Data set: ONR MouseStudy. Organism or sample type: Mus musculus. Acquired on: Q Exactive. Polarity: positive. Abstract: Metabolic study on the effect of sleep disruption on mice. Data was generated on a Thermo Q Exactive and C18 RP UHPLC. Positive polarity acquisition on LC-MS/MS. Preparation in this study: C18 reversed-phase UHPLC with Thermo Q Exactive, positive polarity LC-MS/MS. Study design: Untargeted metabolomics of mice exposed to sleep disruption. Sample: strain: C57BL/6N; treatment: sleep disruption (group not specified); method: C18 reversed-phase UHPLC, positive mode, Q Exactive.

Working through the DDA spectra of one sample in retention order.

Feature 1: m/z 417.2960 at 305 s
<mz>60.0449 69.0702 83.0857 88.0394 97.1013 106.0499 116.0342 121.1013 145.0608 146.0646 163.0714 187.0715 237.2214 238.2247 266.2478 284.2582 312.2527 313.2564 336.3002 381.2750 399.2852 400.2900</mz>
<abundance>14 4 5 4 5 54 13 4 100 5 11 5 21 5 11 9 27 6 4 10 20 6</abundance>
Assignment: Ion C21H41N2O6+, likely [M+H]+ of C21H40N2O6; structure open. Class: Carboxylic acids and derivatives. Confidence 1.00.
Peak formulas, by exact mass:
  m/z 399.2852 C21H39N2O5+
  m/z 381.2750 C21H37N2O4+
  m/z 312.2527 C18H34NO3+
  m/z 284.2582 C17H34NO2+
  m/z 266.2478 C17H32NO+
  m/z 237.2214 C16H29O+
  m/z 187.0715 C7H11N2O4+
  m/z 163.0714 C5H11N2O4+
  m/z 145.0608 C5H9N2O3+
  m/z 116.0342 C4H6NO3+
  m/z 106.0499 C3H8NO3+
  m/z 97.1013 C7H13+
  m/z 83.0857 C6H11+
  m/z 60.0449 C2H6NO+
Chance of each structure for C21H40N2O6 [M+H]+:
  CCCCCCCCCCCCCC(O)CC(=O)NCC(=O)NC(CO)C(=O)O (in silico) 15%
  CC(C)CCCCCCCCCCC(O)CC(=O)NCC(=O)NC(CO)C(=O)O (in silico) 6%
  something else 79%

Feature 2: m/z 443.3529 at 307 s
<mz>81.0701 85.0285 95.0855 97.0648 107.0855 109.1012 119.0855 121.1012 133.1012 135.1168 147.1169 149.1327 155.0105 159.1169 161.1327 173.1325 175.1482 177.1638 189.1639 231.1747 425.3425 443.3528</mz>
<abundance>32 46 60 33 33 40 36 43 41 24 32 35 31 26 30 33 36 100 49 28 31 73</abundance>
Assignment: Level 3: related to the [M+H]+ ion of 22-Hydoxy-2-hopen-1-one, CC(C)(O)C1CCC2(C)C1CCC1(C)C2CCC2C3(C)C(=O)C=CC(C)(C)C3CCC21C, with +O -CH2 (+1.9793 Da). (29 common, 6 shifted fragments) That gives C29H46O3 ([M+H]+). The scaffold is a hypothesis.
Peak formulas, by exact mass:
  m/z 443.3528 C29H47O3+ precursor
  m/z 425.3425 C29H45O2+
  m/z 189.1639 C14H21+
  m/z 177.1638 C13H21+
  m/z 175.1482 C13H19+
  m/z 173.1325 C13H17+
  m/z 161.1327 C12H17+
  m/z 159.1169 C12H15+
  m/z 149.1327 C11H17+
  m/z 147.1169 C11H15+
  m/z 135.1168 C10H15+
  m/z 133.1012 C10H13+
  m/z 121.1012 C9H13+
  m/z 119.0855 C9H11+
  m/z 109.1012 C8H13+
  m/z 107.0855 C8H11+
  m/z 97.0648 C6H9O+
  m/z 95.0855 C7H11+
  m/z 81.0701 C6H9+

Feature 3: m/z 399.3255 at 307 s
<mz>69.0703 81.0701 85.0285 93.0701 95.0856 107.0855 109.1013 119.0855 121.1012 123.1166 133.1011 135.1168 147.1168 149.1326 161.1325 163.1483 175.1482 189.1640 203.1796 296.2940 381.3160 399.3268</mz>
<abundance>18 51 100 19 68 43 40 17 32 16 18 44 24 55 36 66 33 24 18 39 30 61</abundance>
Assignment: The ion is C27H43O2+. Confidence 1.00.
Peak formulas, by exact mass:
  m/z 399.3268 C27H43O2+ precursor
  m/z 381.3160 C27H41O+
  m/z 203.1796 C15H23+
  m/z 189.1640 C14H21+
  m/z 175.1482 C13H19+
  m/z 163.1483 C12H19+
  m/z 161.1325 C12H17+
  m/z 149.1326 C11H17+
  m/z 147.1168 C11H15+
  m/z 135.1168 C10H15+
  m/z 133.1011 C10H13+
  m/z 123.1166 C9H15+
  m/z 121.1012 C9H13+
  m/z 119.0855 C9H11+
  m/z 109.1013 C8H13+
  m/z 107.0855 C8H11+
  m/z 95.0856 C7H11+
  m/z 93.0701 C7H9+
  m/z 85.0285 C4H5O2+
  m/z 81.0701 C6H9+
  m/z 69.0703 C5H9+

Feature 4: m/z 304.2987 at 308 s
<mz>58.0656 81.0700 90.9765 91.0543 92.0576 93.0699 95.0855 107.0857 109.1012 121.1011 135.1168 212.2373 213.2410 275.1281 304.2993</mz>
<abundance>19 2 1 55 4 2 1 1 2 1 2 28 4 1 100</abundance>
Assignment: [M]+ of C21H38N: Benzododecinium, CCCCCCCCCCCC[N+](C)(C)Cc1ccccc1, or an isomer much like it. Class: Benzene and substituted derivatives. Confidence 0.94.
Peak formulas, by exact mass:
  m/z 304.2993 C21H38N+ precursor
  m/z 212.2373 C14H30N+
  m/z 135.1168 C10H15+
  m/z 109.1012 C8H13+
  m/z 91.0543 C7H7+
  m/z 58.0656 C3H8N+
Chance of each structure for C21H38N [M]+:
  Benzododecinium, CCCCCCCCCCCC[N+](C)(C)Cc1ccccc1 94%
  something else 6%

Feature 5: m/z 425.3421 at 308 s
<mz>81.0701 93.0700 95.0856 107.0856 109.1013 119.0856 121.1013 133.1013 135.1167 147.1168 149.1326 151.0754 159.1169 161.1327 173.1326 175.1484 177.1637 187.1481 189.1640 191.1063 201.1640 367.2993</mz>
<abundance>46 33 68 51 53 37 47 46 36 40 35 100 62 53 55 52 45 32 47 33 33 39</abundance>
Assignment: The ion is C29H45O2+. Confidence 1.00.
Peak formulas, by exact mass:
  m/z 367.2993 C26H39O+
  m/z 201.1640 C15H21+
  m/z 191.1063 C12H15O2+
  m/z 189.1640 C14H21+
  m/z 187.1481 C14H19+
  m/z 177.1637 C13H21+
  m/z 175.1484 C13H19+
  m/z 173.1326 C13H17+
  m/z 161.1327 C12H17+
  m/z 159.1169 C12H15+
  m/z 151.0754 C9H11O2+
  m/z 149.1326 C11H17+
  m/z 147.1168 C11H15+
  m/z 135.1167 C10H15+
  m/z 133.1013 C10H13+
  m/z 121.1013 C9H13+
  m/z 119.0856 C9H11+
  m/z 109.1013 C8H13+
  m/z 107.0856 C8H11+
  m/z 95.0856 C7H11+
  m/z 93.0700 C7H9+
  m/z 81.0701 C6H9+
